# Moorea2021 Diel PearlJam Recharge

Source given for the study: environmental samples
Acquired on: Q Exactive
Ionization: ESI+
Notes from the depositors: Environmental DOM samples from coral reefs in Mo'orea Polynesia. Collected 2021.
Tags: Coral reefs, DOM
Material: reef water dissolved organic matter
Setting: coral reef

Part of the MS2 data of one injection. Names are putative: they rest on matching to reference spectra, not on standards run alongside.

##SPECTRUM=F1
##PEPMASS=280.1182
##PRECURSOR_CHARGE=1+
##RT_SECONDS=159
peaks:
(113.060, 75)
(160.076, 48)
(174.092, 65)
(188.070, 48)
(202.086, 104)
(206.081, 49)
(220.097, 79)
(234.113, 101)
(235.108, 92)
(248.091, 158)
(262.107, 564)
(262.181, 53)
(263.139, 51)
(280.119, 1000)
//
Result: Composition C14H18NO5+; not identified further.
Annotated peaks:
- 113.060 = C6H9O2+
- 160.076 = C10H10NO+
- 174.092 = C11H12NO+
- 188.070 = C11H10NO2+ (loss of C3H8O3)
- 202.086 = C12H12NO2+ (loss of C2H6O3)
- 206.081 = C11H12NO3+ (loss of C3H6O2)
- 220.097 = C12H14NO3+ (loss of C2H4O2)
- 234.113 = C13H16NO3+ (loss of CH2O2)
- 262.107 = C14H16NO4+ (loss of H2O)
- 280.119 = precursor

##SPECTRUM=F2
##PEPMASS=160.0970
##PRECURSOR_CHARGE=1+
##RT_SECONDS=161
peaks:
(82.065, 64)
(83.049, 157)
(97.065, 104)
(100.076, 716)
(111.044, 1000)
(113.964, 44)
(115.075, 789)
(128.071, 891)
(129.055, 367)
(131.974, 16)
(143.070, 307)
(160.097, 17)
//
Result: Composition C7H14NO3+; not identified further. Class: Fatty Acyls.
Annotated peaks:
- 82.065 = C5H8N+ (loss of C2H6O3)
- 83.049 = C5H7O+ (loss of C2H7NO2)
- 97.065 = C6H9O+ (loss of CH5NO2)
- 100.076 = C5H10NO+ (loss of C2H4O2)
- 111.044 = C6H7O2+ (loss of CH7NO)
- 115.075 = C6H11O2+ (loss of CH3NO)
- 128.071 = C6H10NO2+ (loss of CH4O)
- 129.055 = C6H9O3+ (loss of CH5N)
- 143.070 = C7H11O3+ (loss of NH3)
- 160.097 = precursor

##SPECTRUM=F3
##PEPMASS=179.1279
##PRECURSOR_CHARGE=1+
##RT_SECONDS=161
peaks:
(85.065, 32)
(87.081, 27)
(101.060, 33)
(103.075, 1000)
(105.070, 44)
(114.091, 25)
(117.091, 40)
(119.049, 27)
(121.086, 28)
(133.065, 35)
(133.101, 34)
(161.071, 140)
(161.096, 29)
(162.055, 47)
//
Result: C8H19O4+; most likely C8H18O4 as [M+H]+. No structure assigned.
Possible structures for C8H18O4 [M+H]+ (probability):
- 2-(2-(2-ethoxyethoxy)ethoxy)ethanol, COCCOCCOCCOC (0.13)
- 3-[3-(2-hydroxyethoxy)propoxy]propan-1-ol, OCCCOCCCOCCO (0.04)
- something else (0.83)
Annotated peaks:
- 103.075 = C5H11O2+ (loss of C3H8O2)
- 117.091 = C6H13O2+ (loss of C2H6O2)

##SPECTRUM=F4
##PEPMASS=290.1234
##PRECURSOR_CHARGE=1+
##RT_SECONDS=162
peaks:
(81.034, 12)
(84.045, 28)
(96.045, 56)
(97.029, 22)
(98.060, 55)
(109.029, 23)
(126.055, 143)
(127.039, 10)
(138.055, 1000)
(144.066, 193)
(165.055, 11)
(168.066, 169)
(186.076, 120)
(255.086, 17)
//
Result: Composition C12H20NO7+; not identified further. Class: Organooxygen compounds.
Annotated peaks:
- 96.045 = C5H6NO+
- 98.060 = C5H8NO+
- 126.055 = C6H8NO2+
- 138.055 = C7H8NO2+
- 144.066 = C6H10NO3+
- 168.066 = C8H10NO3+
- 186.076 = C8H12NO4+

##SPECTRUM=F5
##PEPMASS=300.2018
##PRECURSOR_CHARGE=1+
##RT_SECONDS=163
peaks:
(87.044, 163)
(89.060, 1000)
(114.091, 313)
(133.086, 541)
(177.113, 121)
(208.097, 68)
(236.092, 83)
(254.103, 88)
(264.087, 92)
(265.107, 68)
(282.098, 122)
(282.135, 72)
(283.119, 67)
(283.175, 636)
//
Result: Composition C12H30NO7+; not identified further.
Annotated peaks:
- 87.044 = C4H7O2+
- 89.060 = C4H9O2+
- 133.086 = C6H13O3+
- 283.175 = C12H27O7+ (loss of NH3)

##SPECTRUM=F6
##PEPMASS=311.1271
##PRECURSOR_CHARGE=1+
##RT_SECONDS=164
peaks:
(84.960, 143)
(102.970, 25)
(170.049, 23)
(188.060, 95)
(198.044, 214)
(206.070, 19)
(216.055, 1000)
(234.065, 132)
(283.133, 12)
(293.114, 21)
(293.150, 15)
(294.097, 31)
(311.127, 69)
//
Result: No confident match or formula.

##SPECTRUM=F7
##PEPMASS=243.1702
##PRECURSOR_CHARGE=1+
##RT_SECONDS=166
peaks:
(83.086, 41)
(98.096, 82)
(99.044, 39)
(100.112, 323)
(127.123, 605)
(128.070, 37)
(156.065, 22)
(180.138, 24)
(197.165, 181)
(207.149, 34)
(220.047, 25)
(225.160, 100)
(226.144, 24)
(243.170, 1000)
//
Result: C12H23N2O3+; most likely C12H22N2O3 as [M+H]+. No structure assigned.
Annotated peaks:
- 83.086 = C6H11+
- 98.096 = C6H12N+
- 99.044 = C5H7O2+
- 100.112 = C6H14N+
- 127.123 = C7H15N2+
- 128.070 = C6H10NO2+
- 197.165 = C11H21N2O+ (loss of CH2O2)
- 207.149 = C12H19N2O+ (loss of 2 H2O)
- 225.160 = C12H21N2O2+ (loss of H2O)
- 243.170 = precursor

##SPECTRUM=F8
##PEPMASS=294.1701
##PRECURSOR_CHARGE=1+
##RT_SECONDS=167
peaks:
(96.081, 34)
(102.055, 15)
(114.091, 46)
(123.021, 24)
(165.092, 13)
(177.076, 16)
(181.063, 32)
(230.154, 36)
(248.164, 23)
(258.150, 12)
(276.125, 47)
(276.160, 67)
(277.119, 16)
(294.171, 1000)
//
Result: Composition C16H24NO4+; not identified further.
Annotated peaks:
- 96.081 = C6H10N+
- 102.055 = C4H8NO2+
- 114.091 = C6H12NO+
- 165.092 = C10H13O2+
- 230.154 = C15H20NO+ (loss of CH2O2 + H2O)
- 248.164 = C15H22NO2+ (loss of CH2O2)
- 258.150 = C16H20NO2+ (loss of 2 H2O)
- 276.160 = C16H22NO3+ (loss of H2O)
- 294.171 = precursor

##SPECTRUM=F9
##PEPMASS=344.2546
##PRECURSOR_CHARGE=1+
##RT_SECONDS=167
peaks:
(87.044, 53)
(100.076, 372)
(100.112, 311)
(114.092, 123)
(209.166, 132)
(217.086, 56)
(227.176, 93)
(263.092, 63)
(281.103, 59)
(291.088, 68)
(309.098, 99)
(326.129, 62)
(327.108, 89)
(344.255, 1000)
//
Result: C17H34N3O4+; most likely C17H33N3O4 as [M+H]+. No structure assigned.
Annotated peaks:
- 87.044 = C4H7O2+
- 100.076 = C5H10NO+
- 100.112 = C6H14N+
- 114.092 = C6H12NO+
- 209.166 = C12H21N2O+
- 227.176 = C12H23N2O2+
- 344.255 = precursor

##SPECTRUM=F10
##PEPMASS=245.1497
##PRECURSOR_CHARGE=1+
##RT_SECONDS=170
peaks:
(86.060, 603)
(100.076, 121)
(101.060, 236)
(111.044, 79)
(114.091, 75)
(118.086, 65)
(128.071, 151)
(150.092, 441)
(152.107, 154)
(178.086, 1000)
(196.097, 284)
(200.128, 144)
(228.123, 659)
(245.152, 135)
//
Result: Composition C11H21N2O4+; not identified further.
Annotated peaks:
- 86.060 = C4H8NO+
- 100.076 = C5H10NO+
- 101.060 = C5H9O2+
- 111.044 = C6H7O2+
- 114.091 = C6H12NO+
- 118.086 = C5H12NO2+
- 128.071 = C6H10NO2+
- 150.092 = C9H12NO+ (loss of C2H9NO3)
- 152.107 = C9H14NO+ (loss of C2H7NO3)
- 178.086 = C10H12NO2+ (loss of CH9NO2)
- 196.097 = C10H14NO3+ (loss of CH7NO)
- 200.128 = C10H18NO3+ (loss of CH3NO)
- 228.123 = C11H18NO4+ (loss of NH3)
- 245.152 = precursor

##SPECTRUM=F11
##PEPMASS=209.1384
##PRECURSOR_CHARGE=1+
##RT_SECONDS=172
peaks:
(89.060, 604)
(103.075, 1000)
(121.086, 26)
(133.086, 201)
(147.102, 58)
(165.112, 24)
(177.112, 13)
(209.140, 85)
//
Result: Composition C9H21O5+; not identified further. Class: Organooxygen compounds.
Annotated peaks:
- 89.060 = C4H9O2+
- 103.075 = C5H11O2+
- 133.086 = C6H13O3+ (loss of C3H8O2)
- 147.102 = C7H15O3+ (loss of C2H6O2)
- 209.140 = precursor

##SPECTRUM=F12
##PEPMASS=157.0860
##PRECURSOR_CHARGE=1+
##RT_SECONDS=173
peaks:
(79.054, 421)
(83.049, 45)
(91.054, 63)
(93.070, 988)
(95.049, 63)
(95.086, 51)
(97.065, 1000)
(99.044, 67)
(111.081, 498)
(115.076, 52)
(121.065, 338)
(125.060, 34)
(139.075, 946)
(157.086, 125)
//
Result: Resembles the [M+H]+ spectrum of Terrein (CC=CC1=CC(=O)C(O)C1O, m/z 155.0703); the precursor differs by +H2. Likely C8H12O3, observed as [M+H]+. The formula is firmer than the structure.
Annotated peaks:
- 79.054 = C6H7+ (loss of C2H6O3)
- 91.054 = C7H7+ (loss of CH6O3)
- 93.070 = C7H9+ (loss of CH2O2 + H2O)
- 95.049 = C6H7O+ (loss of C2H6O2)
- 95.086 = C7H11+ (loss of CH2O3)
- 97.065 = C6H9O+ (loss of C2H4O2)
- 111.081 = C7H11O+ (loss of CH2O2)
- 121.065 = C8H9O+ (loss of 2 H2O)
- 139.075 = C8H11O2+ (loss of H2O)
- 157.086 = precursor

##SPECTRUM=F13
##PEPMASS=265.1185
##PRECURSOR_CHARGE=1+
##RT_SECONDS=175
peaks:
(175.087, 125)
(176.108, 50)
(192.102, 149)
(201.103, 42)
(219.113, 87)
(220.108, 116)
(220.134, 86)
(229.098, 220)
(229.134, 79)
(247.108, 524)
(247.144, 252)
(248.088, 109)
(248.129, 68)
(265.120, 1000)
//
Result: Composition C13H17N2O4+; not identified further.
Annotated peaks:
- 175.087 = C10H11N2O+ (loss of C3H6O3)
- 176.108 = C11H14NO+ (loss of C2H3NO3)
- 192.102 = C11H14NO2+ (loss of C2H3NO2)
- 201.103 = C12H13N2O+ (loss of CH2O2 + H2O)
- 219.113 = C12H15N2O2+ (loss of CH2O2)
- 229.098 = C13H13N2O2+ (loss of 2 H2O)
- 247.108 = C13H15N2O3+ (loss of H2O)
- 265.120 = precursor

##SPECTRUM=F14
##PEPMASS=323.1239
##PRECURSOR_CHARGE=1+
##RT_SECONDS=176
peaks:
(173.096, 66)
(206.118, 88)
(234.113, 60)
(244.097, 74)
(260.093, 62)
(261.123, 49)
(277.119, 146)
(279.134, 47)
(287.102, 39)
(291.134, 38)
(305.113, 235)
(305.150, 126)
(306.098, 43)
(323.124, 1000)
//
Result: Composition C15H19N2O6+; not identified further.
Annotated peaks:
- 173.096 = C12H13O+
- 206.118 = C12H16NO2+
- 234.113 = C13H16NO3+ (loss of C2H3NO3)
- 244.097 = C14H14NO3+ (loss of CH5NO3)
- 260.093 = C14H14NO4+ (loss of CH5NO2)
- 261.123 = C14H17N2O3+ (loss of CH2O3)
- 277.119 = C14H17N2O4+ (loss of CH2O2)
- 279.134 = C14H19N2O4+ (loss of CO2)
- 305.113 = C15H17N2O5+ (loss of H2O)
- 306.098 = C15H16NO6+ (loss of NH3)
- 323.124 = precursor

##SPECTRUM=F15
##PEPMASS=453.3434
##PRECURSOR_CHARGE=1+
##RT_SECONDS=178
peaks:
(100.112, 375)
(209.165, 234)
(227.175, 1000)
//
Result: Composition C24H45N4O4+; not identified further.
Annotated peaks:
- 100.112 = C6H14N+
- 209.165 = C12H21N2O+
- 227.175 = C12H23N2O2+

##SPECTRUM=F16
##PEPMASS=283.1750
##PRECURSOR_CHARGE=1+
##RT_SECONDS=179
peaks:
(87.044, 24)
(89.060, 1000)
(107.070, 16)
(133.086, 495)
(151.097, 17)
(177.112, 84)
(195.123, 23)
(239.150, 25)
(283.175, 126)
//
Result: [M+H]+, C12H26O7, OCCOCCOCCOCCOCCOCCO, Hexaethylene glycol [level 2].
Annotated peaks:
- 87.044 = C4H7O2+
- 89.060 = C4H9O2+
- 133.086 = C6H13O3+
- 151.097 = C6H15O4+
- 177.112 = C8H17O4+
- 195.123 = C8H19O5+ (loss of C4H8O2)
- 239.150 = C10H23O6+ (loss of C2H4O)
- 283.175 = precursor

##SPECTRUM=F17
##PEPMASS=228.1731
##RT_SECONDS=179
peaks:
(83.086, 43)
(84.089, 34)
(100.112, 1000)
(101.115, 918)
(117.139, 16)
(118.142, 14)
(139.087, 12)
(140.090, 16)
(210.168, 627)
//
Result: Not annotated.

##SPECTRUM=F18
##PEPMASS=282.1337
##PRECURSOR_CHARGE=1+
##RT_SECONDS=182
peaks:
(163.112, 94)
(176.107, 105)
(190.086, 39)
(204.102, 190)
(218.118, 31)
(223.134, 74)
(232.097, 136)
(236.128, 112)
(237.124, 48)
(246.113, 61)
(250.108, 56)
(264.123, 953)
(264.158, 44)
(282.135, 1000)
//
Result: C14H20NO5+; most likely C14H19NO5 as [M+H]+. No structure assigned.
Annotated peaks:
- 163.112 = C11H15O+
- 176.107 = C11H14NO+
- 190.086 = C11H12NO2+ (loss of C3H8O3)
- 204.102 = C12H14NO2+ (loss of C2H6O3)
- 232.097 = C13H14NO3+ (loss of CH6O2)
- 236.128 = C13H18NO3+ (loss of CH2O2)
- 246.113 = C14H16NO3+ (loss of 2 H2O)
- 250.108 = C13H16NO4+ (loss of CH4O)
- 264.123 = C14H18NO4+ (loss of H2O)
- 282.135 = precursor

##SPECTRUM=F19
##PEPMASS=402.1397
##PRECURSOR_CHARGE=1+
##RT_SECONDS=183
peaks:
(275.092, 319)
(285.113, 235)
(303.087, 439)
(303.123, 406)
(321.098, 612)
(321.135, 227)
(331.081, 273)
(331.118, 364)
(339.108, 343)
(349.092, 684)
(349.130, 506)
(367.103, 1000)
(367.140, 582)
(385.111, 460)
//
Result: C17H24NO10+; most likely C17H20O10 as [M+NH4]+. No structure assigned.
Annotated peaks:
- 275.092 = C15H15O5+
- 303.087 = C16H15O6+ (loss of CH9NO4)
- 321.098 = C16H17O7+ (loss of CH7NO3)
- 331.081 = C17H15O7+ (loss of H9NO3)
- 339.108 = C16H19O8+ (loss of CH5NO2)
- 349.092 = C17H17O8+ (loss of 2 H2O + NH3)
- 367.103 = C17H19O9+ (loss of H2O + NH3)

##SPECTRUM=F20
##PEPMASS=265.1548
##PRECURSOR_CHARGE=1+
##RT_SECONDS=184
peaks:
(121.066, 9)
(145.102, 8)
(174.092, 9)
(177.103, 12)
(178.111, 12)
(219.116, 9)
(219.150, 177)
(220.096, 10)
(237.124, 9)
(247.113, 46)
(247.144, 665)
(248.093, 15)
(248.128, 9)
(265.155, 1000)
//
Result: Composition C14H21N2O3+; not identified further.
Possible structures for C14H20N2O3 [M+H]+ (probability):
- CC(C)C(NC(=O)CNCc1ccccc1)C(=O)O (0.05)
- Phenylalanylvaline, CC(C)C(NC(=O)C(N)Cc1ccccc1)C(=O)O (0.04)
- Valylphenylalanine, CC(C)C(N)C(=O)NC(Cc1ccccc1)C(=O)O (0.04)
- something else (0.87)
Annotated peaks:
- 219.150 = C13H19N2O+ (loss of CH2O2)
- 247.144 = C14H19N2O2+ (loss of H2O)
- 265.155 = precursor

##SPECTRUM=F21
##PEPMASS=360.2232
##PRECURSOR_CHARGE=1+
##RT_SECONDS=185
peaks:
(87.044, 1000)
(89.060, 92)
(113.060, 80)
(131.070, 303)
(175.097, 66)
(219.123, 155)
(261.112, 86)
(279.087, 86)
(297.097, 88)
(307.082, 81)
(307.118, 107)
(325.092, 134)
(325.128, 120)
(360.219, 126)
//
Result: Composition C14H34NO9+; not identified further. Another ion of the same compound would help confirm this.
Annotated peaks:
- 87.044 = C4H7O2+
- 89.060 = C4H9O2+
- 113.060 = C6H9O2+
- 131.070 = C6H11O3+
- 175.097 = C8H15O4+

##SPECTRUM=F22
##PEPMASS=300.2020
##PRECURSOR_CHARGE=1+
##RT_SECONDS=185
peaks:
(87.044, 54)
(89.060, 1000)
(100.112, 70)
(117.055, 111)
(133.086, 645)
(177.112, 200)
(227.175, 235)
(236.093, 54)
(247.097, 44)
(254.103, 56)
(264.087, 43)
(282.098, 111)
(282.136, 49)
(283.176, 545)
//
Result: [M+NH4]+ of C12H26O7: Hexaethylene glycol, OCCOCCOCCOCCOCCOCCO.
Possible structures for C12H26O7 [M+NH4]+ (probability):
- Hexaethylene glycol, OCCOCCOCCOCCOCCOCCO (0.91)
- something else (0.09)
Annotated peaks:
- 87.044 = C4H7O2+
- 89.060 = C4H9O2+
- 117.055 = C5H9O3+
- 133.086 = C6H13O3+
- 283.176 = C12H27O7+ (loss of NH3)

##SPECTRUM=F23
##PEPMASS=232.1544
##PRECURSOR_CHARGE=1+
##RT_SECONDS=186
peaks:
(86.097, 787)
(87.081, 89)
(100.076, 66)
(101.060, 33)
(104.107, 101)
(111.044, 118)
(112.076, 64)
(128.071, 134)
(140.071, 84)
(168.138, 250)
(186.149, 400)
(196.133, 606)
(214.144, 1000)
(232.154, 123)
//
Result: Composition C11H22NO4+; not identified further.
Annotated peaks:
- 86.097 = C5H12N+
- 87.081 = C5H11O+
- 100.076 = C5H10NO+
- 104.107 = C5H14NO+
- 111.044 = C6H7O2+
- 112.076 = C6H10NO+
- 128.071 = C6H10NO2+
- 168.138 = C10H18NO+ (loss of CH2O2 + H2O)
- 186.149 = C10H20NO2+ (loss of CH2O2)
- 196.133 = C11H18NO2+ (loss of 2 H2O)
- 214.144 = C11H20NO3+ (loss of H2O)
- 232.154 = precursor

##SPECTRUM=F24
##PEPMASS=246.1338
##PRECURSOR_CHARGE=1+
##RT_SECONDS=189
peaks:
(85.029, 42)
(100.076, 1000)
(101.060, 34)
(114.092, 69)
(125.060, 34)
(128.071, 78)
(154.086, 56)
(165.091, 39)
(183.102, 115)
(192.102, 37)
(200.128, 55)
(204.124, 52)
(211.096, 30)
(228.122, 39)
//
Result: C11H20NO5+; most likely C11H19NO5 as [M+H]+. No structure assigned.
Annotated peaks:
- 85.029 = C4H5O2+
- 100.076 = C5H10NO+
- 114.092 = C6H12NO+
- 128.071 = C6H10NO2+
- 154.086 = C8H12NO2+ (loss of C3H8O3)
- 183.102 = C10H15O3+ (loss of CH5NO2)
- 200.128 = C10H18NO3+ (loss of CH2O2)
- 204.124 = C9H18NO4+ (loss of C2H2O)

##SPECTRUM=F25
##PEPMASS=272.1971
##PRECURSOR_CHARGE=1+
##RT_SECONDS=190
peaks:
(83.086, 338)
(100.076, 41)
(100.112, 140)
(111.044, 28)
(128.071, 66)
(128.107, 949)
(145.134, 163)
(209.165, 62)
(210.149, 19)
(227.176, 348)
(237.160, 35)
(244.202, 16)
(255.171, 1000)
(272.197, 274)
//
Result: Composition C13H26N3O3+; not identified further.
Annotated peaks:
- 83.086 = C6H11+
- 100.076 = C5H10NO+
- 100.112 = C6H14N+
- 128.071 = C6H10NO2+
- 128.107 = C7H14NO+
- 145.134 = C7H17N2O+
- 209.165 = C12H21N2O+ (loss of CH5NO2)
- 227.176 = C12H23N2O2+ (loss of CH3NO)
- 255.171 = C13H23N2O3+ (loss of NH3)
- 272.197 = precursor

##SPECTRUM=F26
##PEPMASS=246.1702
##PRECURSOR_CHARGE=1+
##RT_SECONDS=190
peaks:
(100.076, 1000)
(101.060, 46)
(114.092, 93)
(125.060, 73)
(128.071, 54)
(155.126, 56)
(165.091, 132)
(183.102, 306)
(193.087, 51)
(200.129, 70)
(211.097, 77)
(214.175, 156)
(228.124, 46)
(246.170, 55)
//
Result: Composition C12H24NO4+; not identified further.
Annotated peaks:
- 100.076 = C5H10NO+
- 101.060 = C5H9O2+
- 114.092 = C6H12NO+
- 125.060 = C7H9O2+
- 128.071 = C6H10NO2+
- 165.091 = C10H13O2+ (loss of C2H11NO2)
- 183.102 = C10H15O3+ (loss of C2H9NO)
- 200.129 = C10H18NO3+ (loss of C2H6O)
- 246.170 = precursor

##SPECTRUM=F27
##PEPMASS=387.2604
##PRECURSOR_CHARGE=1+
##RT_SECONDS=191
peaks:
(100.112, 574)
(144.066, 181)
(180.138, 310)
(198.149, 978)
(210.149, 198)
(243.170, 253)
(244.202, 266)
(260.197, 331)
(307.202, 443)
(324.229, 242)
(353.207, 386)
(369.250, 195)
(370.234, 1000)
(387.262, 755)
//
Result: C18H35N4O5+; most likely C18H34N4O5 as [M+H]+. No structure assigned.
Annotated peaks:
- 100.112 = C6H14N+
- 144.066 = C6H10NO3+
- 180.138 = C11H18NO+
- 198.149 = C11H20NO2+
- 210.149 = C12H20NO2+
- 243.170 = C12H23N2O3+
- 244.202 = C12H26N3O2+
- 260.197 = C12H26N3O3+
- 307.202 = C17H27N2O3+ (loss of CH8N2O2)
- 324.229 = C17H30N3O3+ (loss of CH5NO2)
- 369.250 = C18H33N4O4+ (loss of H2O)
- 370.234 = C18H32N3O5+ (loss of NH3)
- 387.262 = precursor

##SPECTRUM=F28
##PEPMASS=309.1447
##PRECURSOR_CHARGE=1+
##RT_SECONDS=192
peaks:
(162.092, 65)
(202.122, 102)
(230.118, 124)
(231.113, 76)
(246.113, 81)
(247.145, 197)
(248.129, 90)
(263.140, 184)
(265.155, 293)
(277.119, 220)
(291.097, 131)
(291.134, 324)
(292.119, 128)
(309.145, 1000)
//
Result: Composition C15H21N2O5+; not identified further.
Annotated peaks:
- 162.092 = C10H12NO+
- 202.122 = C13H16NO+
- 230.118 = C14H16NO2+ (loss of CH5NO3)
- 231.113 = C13H15N2O2+ (loss of C2H6O3)
- 246.113 = C14H16NO3+ (loss of CH5NO2)
- 247.145 = C14H19N2O2+ (loss of CH2O3)
- 248.129 = C14H18NO3+ (loss of CH3NO2)
- 263.140 = C14H19N2O3+ (loss of CH2O2)
- 265.155 = C14H21N2O3+ (loss of CO2)
- 277.119 = C14H17N2O4+ (loss of CH4O)
- 291.134 = C15H19N2O4+ (loss of H2O)
- 292.119 = C15H18NO5+ (loss of NH3)
- 309.145 = precursor

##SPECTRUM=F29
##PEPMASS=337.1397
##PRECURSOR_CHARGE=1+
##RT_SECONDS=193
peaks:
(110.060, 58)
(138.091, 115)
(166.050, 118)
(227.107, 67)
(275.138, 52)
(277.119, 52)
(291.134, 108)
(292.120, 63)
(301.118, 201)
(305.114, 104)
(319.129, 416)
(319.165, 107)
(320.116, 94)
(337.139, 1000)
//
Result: Composition C16H21N2O6+; not identified further.
Annotated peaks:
- 110.060 = C6H8NO+
- 138.091 = C8H12NO+
- 166.050 = C8H8NO3+
- 227.107 = C15H15O2+
- 275.138 = C15H19N2O3+ (loss of CH2O3)
- 277.119 = C14H17N2O4+ (loss of C2H4O2)
- 291.134 = C15H19N2O4+ (loss of CH2O2)
- 301.118 = C16H17N2O4+ (loss of 2 H2O)
- 305.114 = C15H17N2O5+ (loss of CH4O)
- 319.129 = C16H19N2O5+ (loss of H2O)
- 337.139 = precursor

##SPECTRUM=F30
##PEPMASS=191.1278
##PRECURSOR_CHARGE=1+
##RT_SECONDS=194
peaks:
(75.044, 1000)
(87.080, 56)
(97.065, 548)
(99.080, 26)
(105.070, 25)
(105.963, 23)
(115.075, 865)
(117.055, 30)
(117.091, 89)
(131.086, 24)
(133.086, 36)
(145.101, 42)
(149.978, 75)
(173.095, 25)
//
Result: Composition C9H19O4+; not identified further.
Annotated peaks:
- 75.044 = C3H7O2+
- 87.080 = C5H11O+
- 97.065 = C6H9O+ (loss of C3H10O3)
- 115.075 = C6H11O2+ (loss of C3H8O2)
- 117.091 = C6H13O2+ (loss of C3H6O2)

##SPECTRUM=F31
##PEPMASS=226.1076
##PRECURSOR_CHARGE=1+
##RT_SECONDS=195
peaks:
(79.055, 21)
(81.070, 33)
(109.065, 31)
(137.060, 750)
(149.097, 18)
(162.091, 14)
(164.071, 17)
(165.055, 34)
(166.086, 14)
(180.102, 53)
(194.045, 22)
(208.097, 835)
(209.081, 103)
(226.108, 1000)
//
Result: Composition C11H16NO4+; not identified further.
Annotated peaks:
- 137.060 = C8H9O2+ (loss of C3H7NO2)
- 165.055 = C9H9O3+ (loss of C2H7NO)
- 180.102 = C10H14NO2+ (loss of CH2O2)
- 208.097 = C11H14NO3+ (loss of H2O)
- 209.081 = C11H13O4+ (loss of NH3)
- 226.108 = precursor

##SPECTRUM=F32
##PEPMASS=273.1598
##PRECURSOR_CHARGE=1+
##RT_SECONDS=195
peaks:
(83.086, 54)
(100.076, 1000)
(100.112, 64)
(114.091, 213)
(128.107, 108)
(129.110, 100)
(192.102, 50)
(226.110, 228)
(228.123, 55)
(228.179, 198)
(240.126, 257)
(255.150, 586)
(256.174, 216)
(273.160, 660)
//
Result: Tentative composition C16H21N2O2+.
Annotated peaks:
- 83.086 = C6H11+
- 100.076 = C5H10NO+
- 100.112 = C6H14N+
- 114.091 = C6H12NO+
- 128.107 = C7H14NO+
- 192.102 = C11H14NO2+ (loss of C5H7N)
- 226.110 = C14H14N2O+•
- 240.126 = C15H16N2O+•
- 255.150 = C16H19N2O+ (loss of H2O)
- 273.160 = precursor

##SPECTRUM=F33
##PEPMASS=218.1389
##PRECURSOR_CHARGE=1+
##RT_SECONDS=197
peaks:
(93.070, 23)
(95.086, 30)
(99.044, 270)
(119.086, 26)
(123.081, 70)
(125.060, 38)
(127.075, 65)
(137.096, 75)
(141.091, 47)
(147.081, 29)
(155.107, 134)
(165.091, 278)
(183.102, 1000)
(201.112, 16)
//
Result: Composition C10H20NO4+; not identified further.
Annotated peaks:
- 99.044 = C5H7O2+
- 123.081 = C8H11O+ (loss of C2H9NO3)
- 127.075 = C7H11O2+ (loss of C3H9NO2)
- 137.096 = C9H13O+ (loss of CH7NO3)
- 141.091 = C8H13O2+ (loss of C2H7NO2)
- 155.107 = C9H15O2+ (loss of CH5NO2)
- 165.091 = C10H13O2+ (loss of 2 H2O + NH3)
- 183.102 = C10H15O3+ (loss of H2O + NH3)
